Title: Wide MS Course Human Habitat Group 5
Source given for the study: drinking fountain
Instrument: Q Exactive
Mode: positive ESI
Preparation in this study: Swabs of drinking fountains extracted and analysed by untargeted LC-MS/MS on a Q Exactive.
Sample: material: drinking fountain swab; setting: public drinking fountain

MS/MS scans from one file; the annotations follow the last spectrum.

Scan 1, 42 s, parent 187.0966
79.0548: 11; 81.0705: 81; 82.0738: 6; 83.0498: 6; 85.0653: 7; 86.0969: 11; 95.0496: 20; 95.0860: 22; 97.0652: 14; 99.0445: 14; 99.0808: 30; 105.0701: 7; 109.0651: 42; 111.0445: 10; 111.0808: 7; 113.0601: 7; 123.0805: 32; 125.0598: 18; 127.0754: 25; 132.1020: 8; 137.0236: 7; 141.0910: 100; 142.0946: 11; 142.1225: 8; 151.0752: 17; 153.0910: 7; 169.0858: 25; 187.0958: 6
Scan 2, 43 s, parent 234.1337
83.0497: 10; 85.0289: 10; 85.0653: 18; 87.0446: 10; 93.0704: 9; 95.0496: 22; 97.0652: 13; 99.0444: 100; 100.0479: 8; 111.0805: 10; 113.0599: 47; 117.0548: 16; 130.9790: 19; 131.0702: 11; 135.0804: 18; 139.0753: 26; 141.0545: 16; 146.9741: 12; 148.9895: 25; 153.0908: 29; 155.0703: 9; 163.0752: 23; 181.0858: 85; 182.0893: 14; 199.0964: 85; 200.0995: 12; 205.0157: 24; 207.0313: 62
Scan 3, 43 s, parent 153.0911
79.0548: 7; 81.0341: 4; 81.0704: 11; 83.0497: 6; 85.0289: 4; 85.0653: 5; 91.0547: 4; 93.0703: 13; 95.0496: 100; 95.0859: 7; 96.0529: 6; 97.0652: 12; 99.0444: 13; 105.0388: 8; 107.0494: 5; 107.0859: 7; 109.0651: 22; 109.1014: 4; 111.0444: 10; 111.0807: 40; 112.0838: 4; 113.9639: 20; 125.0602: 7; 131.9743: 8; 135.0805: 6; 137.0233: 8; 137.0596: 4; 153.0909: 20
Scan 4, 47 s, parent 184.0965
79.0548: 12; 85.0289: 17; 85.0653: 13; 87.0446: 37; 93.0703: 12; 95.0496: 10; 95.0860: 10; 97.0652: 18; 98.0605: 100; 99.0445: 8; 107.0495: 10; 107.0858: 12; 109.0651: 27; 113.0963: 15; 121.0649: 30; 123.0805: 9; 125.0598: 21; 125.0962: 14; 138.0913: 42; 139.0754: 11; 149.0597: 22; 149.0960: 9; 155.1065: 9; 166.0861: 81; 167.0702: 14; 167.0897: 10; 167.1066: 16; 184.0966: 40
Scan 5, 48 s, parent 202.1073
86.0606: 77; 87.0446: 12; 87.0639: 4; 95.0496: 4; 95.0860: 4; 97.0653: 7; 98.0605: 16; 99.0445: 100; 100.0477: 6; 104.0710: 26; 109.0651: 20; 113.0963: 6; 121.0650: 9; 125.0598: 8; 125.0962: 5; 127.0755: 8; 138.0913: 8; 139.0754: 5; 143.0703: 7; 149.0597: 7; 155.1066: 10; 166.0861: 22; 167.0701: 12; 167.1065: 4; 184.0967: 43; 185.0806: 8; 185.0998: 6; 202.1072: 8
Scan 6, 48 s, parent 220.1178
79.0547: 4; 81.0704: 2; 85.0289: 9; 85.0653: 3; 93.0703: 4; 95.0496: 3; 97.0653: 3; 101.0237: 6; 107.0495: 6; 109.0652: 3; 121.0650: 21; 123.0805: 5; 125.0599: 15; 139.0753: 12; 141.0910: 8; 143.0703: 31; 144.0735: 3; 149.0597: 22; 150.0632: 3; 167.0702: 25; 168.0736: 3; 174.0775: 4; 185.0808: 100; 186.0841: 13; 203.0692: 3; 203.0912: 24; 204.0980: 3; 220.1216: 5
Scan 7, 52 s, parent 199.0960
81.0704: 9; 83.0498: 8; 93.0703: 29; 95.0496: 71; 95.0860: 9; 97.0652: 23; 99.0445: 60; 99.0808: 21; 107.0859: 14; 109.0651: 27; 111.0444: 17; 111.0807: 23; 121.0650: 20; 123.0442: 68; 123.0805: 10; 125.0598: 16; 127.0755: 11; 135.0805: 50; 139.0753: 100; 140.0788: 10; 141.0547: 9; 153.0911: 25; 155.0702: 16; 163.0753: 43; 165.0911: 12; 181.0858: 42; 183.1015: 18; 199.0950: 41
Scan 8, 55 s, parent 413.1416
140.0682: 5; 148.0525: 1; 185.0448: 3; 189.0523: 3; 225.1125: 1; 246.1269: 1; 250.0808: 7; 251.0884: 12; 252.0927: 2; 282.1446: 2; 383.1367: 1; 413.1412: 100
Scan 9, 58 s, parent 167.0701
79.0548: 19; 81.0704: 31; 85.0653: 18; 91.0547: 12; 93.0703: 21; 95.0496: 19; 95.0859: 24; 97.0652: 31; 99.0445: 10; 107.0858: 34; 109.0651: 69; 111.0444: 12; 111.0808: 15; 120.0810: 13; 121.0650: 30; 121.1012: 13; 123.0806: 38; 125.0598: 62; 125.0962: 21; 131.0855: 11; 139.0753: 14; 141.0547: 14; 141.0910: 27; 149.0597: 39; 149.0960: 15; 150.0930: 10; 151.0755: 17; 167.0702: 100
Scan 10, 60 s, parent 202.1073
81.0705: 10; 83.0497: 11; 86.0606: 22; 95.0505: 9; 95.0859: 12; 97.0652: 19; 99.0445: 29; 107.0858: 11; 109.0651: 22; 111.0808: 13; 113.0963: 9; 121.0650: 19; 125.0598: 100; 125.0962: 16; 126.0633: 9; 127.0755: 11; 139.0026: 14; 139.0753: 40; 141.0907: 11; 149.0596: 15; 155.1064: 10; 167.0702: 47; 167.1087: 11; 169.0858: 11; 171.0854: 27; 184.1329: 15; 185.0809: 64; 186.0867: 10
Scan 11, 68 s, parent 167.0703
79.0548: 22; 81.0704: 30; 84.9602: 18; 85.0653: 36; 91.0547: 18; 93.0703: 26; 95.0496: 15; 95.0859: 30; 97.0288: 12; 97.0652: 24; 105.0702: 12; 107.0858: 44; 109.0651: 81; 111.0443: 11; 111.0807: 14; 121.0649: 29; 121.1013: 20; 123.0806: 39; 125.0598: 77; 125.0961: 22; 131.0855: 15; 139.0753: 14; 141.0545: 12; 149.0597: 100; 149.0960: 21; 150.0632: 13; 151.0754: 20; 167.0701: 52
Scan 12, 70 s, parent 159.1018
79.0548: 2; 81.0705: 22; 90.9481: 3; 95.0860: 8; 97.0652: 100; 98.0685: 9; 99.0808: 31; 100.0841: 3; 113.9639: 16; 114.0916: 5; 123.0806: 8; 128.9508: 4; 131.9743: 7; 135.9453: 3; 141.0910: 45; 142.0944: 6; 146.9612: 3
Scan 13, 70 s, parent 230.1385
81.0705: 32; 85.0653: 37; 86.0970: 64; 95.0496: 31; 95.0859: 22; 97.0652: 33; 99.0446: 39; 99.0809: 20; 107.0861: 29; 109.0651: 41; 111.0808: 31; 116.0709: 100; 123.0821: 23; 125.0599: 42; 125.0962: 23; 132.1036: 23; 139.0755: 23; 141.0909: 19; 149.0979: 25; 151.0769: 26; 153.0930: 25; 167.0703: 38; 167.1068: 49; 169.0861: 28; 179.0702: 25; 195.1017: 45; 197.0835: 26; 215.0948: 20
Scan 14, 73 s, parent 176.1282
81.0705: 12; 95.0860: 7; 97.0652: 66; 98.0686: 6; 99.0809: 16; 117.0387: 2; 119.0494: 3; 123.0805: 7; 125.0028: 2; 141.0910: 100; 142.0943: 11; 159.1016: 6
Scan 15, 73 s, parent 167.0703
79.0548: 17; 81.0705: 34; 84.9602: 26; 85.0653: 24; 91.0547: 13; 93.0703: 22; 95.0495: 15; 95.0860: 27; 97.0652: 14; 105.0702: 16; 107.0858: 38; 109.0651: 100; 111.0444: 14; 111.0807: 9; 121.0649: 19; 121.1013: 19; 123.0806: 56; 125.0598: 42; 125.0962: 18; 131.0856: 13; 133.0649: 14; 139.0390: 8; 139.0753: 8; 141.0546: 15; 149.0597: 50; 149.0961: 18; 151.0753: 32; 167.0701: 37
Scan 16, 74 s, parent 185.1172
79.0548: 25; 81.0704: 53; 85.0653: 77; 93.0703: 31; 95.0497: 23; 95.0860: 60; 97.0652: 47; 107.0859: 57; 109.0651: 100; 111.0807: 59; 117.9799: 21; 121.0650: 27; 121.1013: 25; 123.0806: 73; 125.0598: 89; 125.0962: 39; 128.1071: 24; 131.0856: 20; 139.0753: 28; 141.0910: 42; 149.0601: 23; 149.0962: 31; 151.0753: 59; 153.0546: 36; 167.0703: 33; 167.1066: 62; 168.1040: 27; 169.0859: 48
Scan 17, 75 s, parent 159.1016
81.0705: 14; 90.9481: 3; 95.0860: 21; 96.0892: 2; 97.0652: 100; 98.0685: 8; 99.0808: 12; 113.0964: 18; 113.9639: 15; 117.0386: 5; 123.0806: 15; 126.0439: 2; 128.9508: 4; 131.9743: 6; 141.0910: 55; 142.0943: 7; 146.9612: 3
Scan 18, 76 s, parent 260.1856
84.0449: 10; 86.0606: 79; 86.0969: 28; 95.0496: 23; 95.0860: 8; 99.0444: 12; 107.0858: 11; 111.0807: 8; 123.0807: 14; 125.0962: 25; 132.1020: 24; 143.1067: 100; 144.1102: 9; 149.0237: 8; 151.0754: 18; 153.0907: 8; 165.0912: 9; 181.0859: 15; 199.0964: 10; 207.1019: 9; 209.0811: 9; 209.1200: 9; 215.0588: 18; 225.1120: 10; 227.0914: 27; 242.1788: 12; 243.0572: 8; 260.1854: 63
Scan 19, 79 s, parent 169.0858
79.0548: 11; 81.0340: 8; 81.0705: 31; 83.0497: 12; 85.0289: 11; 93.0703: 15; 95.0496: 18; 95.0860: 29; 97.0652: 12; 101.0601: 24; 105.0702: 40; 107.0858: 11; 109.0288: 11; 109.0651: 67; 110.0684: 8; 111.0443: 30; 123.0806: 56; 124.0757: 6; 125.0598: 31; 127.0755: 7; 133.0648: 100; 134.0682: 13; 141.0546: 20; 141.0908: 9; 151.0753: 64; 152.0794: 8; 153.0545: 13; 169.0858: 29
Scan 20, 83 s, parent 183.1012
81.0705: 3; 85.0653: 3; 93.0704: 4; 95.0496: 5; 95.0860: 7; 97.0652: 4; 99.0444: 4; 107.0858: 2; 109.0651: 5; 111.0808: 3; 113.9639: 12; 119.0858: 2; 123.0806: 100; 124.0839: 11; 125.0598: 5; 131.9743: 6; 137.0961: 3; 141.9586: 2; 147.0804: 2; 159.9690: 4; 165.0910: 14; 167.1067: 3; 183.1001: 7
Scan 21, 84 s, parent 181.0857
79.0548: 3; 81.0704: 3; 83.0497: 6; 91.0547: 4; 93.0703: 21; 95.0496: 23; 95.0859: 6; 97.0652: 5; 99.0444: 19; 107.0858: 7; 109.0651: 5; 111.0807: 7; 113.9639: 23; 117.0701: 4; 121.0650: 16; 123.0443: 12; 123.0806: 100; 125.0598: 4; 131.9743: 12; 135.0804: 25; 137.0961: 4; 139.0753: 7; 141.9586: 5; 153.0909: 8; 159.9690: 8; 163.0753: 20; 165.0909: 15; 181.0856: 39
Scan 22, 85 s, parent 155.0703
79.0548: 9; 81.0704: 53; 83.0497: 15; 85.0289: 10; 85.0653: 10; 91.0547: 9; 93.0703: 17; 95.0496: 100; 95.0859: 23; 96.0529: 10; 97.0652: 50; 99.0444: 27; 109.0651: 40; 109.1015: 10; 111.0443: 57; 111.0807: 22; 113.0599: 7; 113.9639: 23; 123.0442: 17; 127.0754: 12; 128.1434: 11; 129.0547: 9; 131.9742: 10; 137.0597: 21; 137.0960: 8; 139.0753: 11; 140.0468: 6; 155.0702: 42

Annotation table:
1 (187.0966): Formula C9H14O4 ([M+H]+), rings plus double bonds: 3. No structure assigned.
Assigned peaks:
79.0548 C6H7+
81.0705 C6H9+
83.0498 C5H7O+
85.0653 C5H9O+
95.0496 C6H7O+
95.0860 C7H11+
97.0652 C6H9O+
99.0445 C5H7O2+
99.0808 C6H11O+
105.0701 C8H9+
109.0651 C7H9O+
111.0445 C6H7O2+
111.0808 C7H11O+
113.0601 C6H9O2+
125.0598 C7H9O2+
127.0754 C7H11O2+
141.0910 C8H13O2+
151.0752 C9H11O2+
169.0858 C9H13O3+
187.0958 precursor
2 (234.1337): C10H20NO5+; most likely C10H16O5 as [M+NH4]+. No structure assigned.
Assigned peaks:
83.0497 C5H7O+
85.0289 C4H5O2+
85.0653 C5H9O+
87.0446 C4H7O2+
93.0704 C7H9+
95.0496 C6H7O+
97.0652 C6H9O+
99.0444 C5H7O2+
111.0805 C7H11O+
113.0599 C6H9O2+
117.0548 C5H9O3+
131.0702 C6H11O3+
139.0753 C8H11O2+
141.0545 C7H9O3+
155.0703 C8H11O3+
163.0752 C10H11O2+
181.0858 C10H13O3+
199.0964 C10H15O4+
3 (153.0911): Ion formula C9H13O2+; adduct and structure open. Possibly an in-source product of 2.
Assigned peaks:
79.0548 C6H7+
81.0704 C6H9+
83.0497 C5H7O+
85.0289 C4H5O2+
85.0653 C5H9O+
93.0703 C7H9+
95.0496 C6H7O+
95.0859 C7H11+
97.0652 C6H9O+
99.0444 C5H7O2+
107.0494 C7H7O+
107.0859 C8H11+
109.0651 C7H9O+
111.0444 C6H7O2+
111.0807 C7H11O+
125.0602 C7H9O2+
4 (184.0965): Ion formula C9H14NO3+; adduct and structure open.
Assigned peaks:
79.0548 C6H7+
85.0289 C4H5O2+
85.0653 C5H9O+
87.0446 C4H7O2+
93.0703 C7H9+
95.0496 C6H7O+
95.0860 C7H11+
97.0652 C6H9O+
98.0605 C5H8NO+
99.0445 C5H7O2+
107.0495 C7H7O+
107.0858 C8H11+
109.0651 C7H9O+
113.0963 C7H13O+
121.0649 C8H9O+
125.0598 C7H9O2+
138.0913 C8H12NO+
139.0754 C8H11O2+
149.0597 C9H9O2+
166.0861 C9H12NO2+
167.0702 C9H11O3+
184.0966 precursor
5 (202.1073): Ion formula C9H16NO4+; adduct and structure open. Possibly formed in the source.
Assigned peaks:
86.0606 C4H8NO+
87.0446 C4H7O2+
97.0653 C6H9O+
98.0605 C5H8NO+
99.0445 C5H7O2+
104.0710 C4H10NO2+
109.0651 C7H9O+
113.0963 C7H13O+
121.0650 C8H9O+
125.0598 C7H9O2+
127.0755 C7H11O2+
138.0913 C8H12NO+
139.0754 C8H11O2+
143.0703 C7H11O3+
149.0597 C9H9O2+
166.0861 C9H12NO2+
167.0701 C9H11O3+
184.0967 C9H14NO3+
185.0806 C9H13O4+
202.1072 precursor
6 (220.1178): Ion formula C9H18NO5+; adduct and structure open.
Assigned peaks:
79.0547 C6H7+
85.0289 C4H5O2+
101.0237 C4H5O3+
107.0495 C7H7O+
121.0650 C8H9O+
125.0599 C7H9O2+
139.0753 C8H11O2+
141.0910 C8H13O2+
143.0703 C7H11O3+
149.0597 C9H9O2+
167.0702 C9H11O3+
185.0808 C9H13O4+
203.0912 C9H15O5+
7 (199.0960): Ion formula C10H15O4+; adduct and structure open.
Assigned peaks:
81.0704 C6H9+
83.0498 C5H7O+
93.0703 C7H9+
95.0496 C6H7O+
95.0860 C7H11+
97.0652 C6H9O+
99.0445 C5H7O2+
99.0808 C6H11O+
107.0859 C8H11+
109.0651 C7H9O+
111.0444 C6H7O2+
111.0807 C7H11O+
121.0650 C8H9O+
123.0442 C7H7O2+
125.0598 C7H9O2+
127.0755 C7H11O2+
139.0753 C8H11O2+
141.0547 C7H9O3+
155.0702 C8H11O3+
163.0753 C10H11O2+
181.0858 C10H13O3+
199.0950 precursor
8 (413.1416): C17H26NaO10+; most likely C17H26O10 as [M+Na]+. No structure assigned.
Assigned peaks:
185.0448 C8H9O5+
189.0523 C9H10NaO3+
225.1125 C12H17O4+
250.0808 C11H15NaO5+•
251.0884 C11H16NaO5+
413.1412 precursor
Structure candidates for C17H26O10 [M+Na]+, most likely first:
COc1cc(CC(O)CO)cc(OC)c1OC1OC(CO)C(O)C(O)C1O, p=0.48
something else, p=0.52
9 (167.0701): Level 4: C9H11O3+. May be an in-source fragment of 10.
Assigned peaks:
79.0548 C6H7+
81.0704 C6H9+
85.0653 C5H9O+
91.0547 C7H7+
93.0703 C7H9+
95.0496 C6H7O+
95.0859 C7H11+
97.0652 C6H9O+
99.0445 C5H7O2+
109.0651 C7H9O+
111.0444 C6H7O2+
111.0808 C7H11O+
121.0650 C8H9O+
125.0598 C7H9O2+
139.0753 C8H11O2+
141.0547 C7H9O3+
149.0597 C9H9O2+
167.0702 precursor
10 (202.1073): Ion formula C9H16NO4+; adduct and structure open.
Assigned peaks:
81.0705 C6H9+
83.0497 C5H7O+
95.0859 C7H11+
97.0652 C6H9O+
99.0445 C5H7O2+
107.0858 C8H11+
109.0651 C7H9O+
111.0808 C7H11O+
113.0963 C7H13O+
121.0650 C8H9O+
125.0598 C7H9O2+
127.0755 C7H11O2+
139.0753 C8H11O2+
141.0907 C8H13O2+
149.0596 C9H9O2+
167.0702 C9H11O3+
185.0809 C9H13O4+
11 (167.0703): Ion formula C9H11O3+; adduct and structure open.
Assigned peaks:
79.0548 C6H7+
81.0704 C6H9+
85.0653 C5H9O+
91.0547 C7H7+
93.0703 C7H9+
95.0496 C6H7O+
95.0859 C7H11+
97.0288 C5H5O2+
97.0652 C6H9O+
105.0702 C8H9+
109.0651 C7H9O+
111.0443 C6H7O2+
111.0807 C7H11O+
121.0649 C8H9O+
125.0598 C7H9O2+
139.0753 C8H11O2+
141.0545 C7H9O3+
149.0597 C9H9O2+
167.0701 precursor
12 (159.1018): C8H15O3+; most likely C8H14O3 as [M+H]+. No structure assigned.
Assigned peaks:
81.0705 C6H9+
95.0860 C7H11+
97.0652 C6H9O+
99.0808 C6H11O+
141.0910 C8H13O2+
13 (230.1385): Ion formula C11H20NO4+; adduct and structure open.
Assigned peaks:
81.0705 C6H9+
85.0653 C5H9O+
95.0496 C6H7O+
95.0859 C7H11+
97.0652 C6H9O+
99.0446 C5H7O2+
99.0809 C6H11O+
107.0861 C8H11+
109.0651 C7H9O+
111.0808 C7H11O+
125.0599 C7H9O2+
139.0755 C8H11O2+
141.0909 C8H13O2+
167.0703 C9H11O3+
167.1068 C10H15O2+
169.0861 C9H13O3+
195.1017 C11H15O3+
14 (176.1282): C8H18NO3+; most likely C8H14O3 as [M+NH4]+. No structure assigned.
Assigned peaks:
81.0705 C6H9+
95.0860 C7H11+
97.0652 C6H9O+
99.0809 C6H11O+
141.0910 C8H13O2+
159.1016 C8H15O3+
Structure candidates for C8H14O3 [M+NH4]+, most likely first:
5-ethyl-5-[(1R)-1-hydroxyethyl]oxolan-2-one, CCC1(C(C)O)CCC(=O)O1, p=0.05
4-ethyl-5-oxohexanoic acid, CCC(CCC(=O)O)C(C)=O, p=0.05
6-(1-hydroxyethyl)-5-methyloxan-2-one, CC(O)C1OC(=O)CCC1C, p=0.04
something else, p=0.86
15 (167.0703): Ion formula C9H11O3+; adduct and structure open.
Assigned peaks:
79.0548 C6H7+
81.0705 C6H9+
85.0653 C5H9O+
91.0547 C7H7+
93.0703 C7H9+
95.0495 C6H7O+
95.0860 C7H11+
97.0652 C6H9O+
105.0702 C8H9+
109.0651 C7H9O+
111.0444 C6H7O2+
111.0807 C7H11O+
121.0649 C8H9O+
125.0598 C7H9O2+
139.0390 C7H7O3+
139.0753 C8H11O2+
141.0546 C7H9O3+
149.0597 C9H9O2+
167.0701 precursor
16 (185.1172): C10H17O3+; most likely C10H16O3 as [M+H]+. No structure assigned.
Assigned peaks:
79.0548 C6H7+
81.0704 C6H9+
85.0653 C5H9O+
93.0703 C7H9+
95.0497 C6H7O+
95.0860 C7H11+
97.0652 C6H9O+
107.0859 C8H11+
109.0651 C7H9O+
111.0807 C7H11O+
121.0650 C8H9O+
125.0598 C7H9O2+
131.0856 C10H11+
139.0753 C8H11O2+
141.0910 C8H13O2+
151.0753 C9H11O2+
167.1066 C10H15O2+
169.0859 C9H13O3+
17 (159.1016): C8H15O3+; most likely C8H14O3 as [M+H]+. No structure assigned.
Assigned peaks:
81.0705 C6H9+
95.0860 C7H11+
97.0652 C6H9O+
99.0808 C6H11O+
113.0964 C7H13O+
141.0910 C8H13O2+
18 (260.1856): Ion formula probably C13H26NO4+.
Assigned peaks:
84.0449 C4H6NO+
86.0606 C4H8NO+
86.0969 C5H12N+
95.0496 C6H7O+
95.0860 C7H11+
99.0444 C5H7O2+
107.0858 C8H11+
111.0807 C7H11O+
132.1020 C6H14NO2+
143.1067 C8H15O2+
165.0912 C10H13O2+
260.1854 precursor
19 (169.0858): Ion formula C9H13O3+; adduct and structure open.
Assigned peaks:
79.0548 C6H7+
81.0340 C5H5O+
81.0705 C6H9+
83.0497 C5H7O+
85.0289 C4H5O2+
93.0703 C7H9+
95.0496 C6H7O+
95.0860 C7H11+
97.0652 C6H9O+
101.0601 C5H9O2+
105.0702 C8H9+
107.0858 C8H11+
109.0288 C6H5O2+
109.0651 C7H9O+
111.0443 C6H7O2+
125.0598 C7H9O2+
127.0755 C7H11O2+
133.0648 C9H9O+
141.0546 C7H9O3+
141.0908 C8H13O2+
151.0753 C9H11O2+
153.0545 C8H9O3+
169.0858 precursor
20 (183.1012): Ion formula C10H15O3+; adduct and structure open.
Assigned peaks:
93.0704 C7H9+
95.0496 C6H7O+
95.0860 C7H11+
109.0651 C7H9O+
125.0598 C7H9O2+
165.0910 C10H13O2+
183.1001 precursor
21 (181.0857): Ion formula probably C10H13O3+.
Assigned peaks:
83.0497 C5H7O+
91.0547 C7H7+
93.0703 C7H9+
95.0496 C6H7O+
95.0859 C7H11+
97.0652 C6H9O+
99.0444 C5H7O2+
107.0858 C8H11+
109.0651 C7H9O+
111.0807 C7H11O+
121.0650 C8H9O+
123.0443 C7H7O2+
125.0598 C7H9O2+
137.0961 C9H13O+
139.0753 C8H11O2+
163.0753 C10H11O2+
181.0856 precursor
22 (155.0703): Ion formula C8H11O3+; adduct and structure open.
Assigned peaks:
79.0548 C6H7+
81.0704 C6H9+
83.0497 C5H7O+
85.0289 C4H5O2+
85.0653 C5H9O+
91.0547 C7H7+
93.0703 C7H9+
95.0496 C6H7O+
97.0652 C6H9O+
99.0444 C5H7O2+
109.0651 C7H9O+
111.0443 C6H7O2+
111.0807 C7H11O+
113.0599 C6H9O2+
123.0442 C7H7O2+
127.0754 C7H11O2+
129.0547 C6H9O3+
137.0597 C8H9O2+
155.0702 precursor
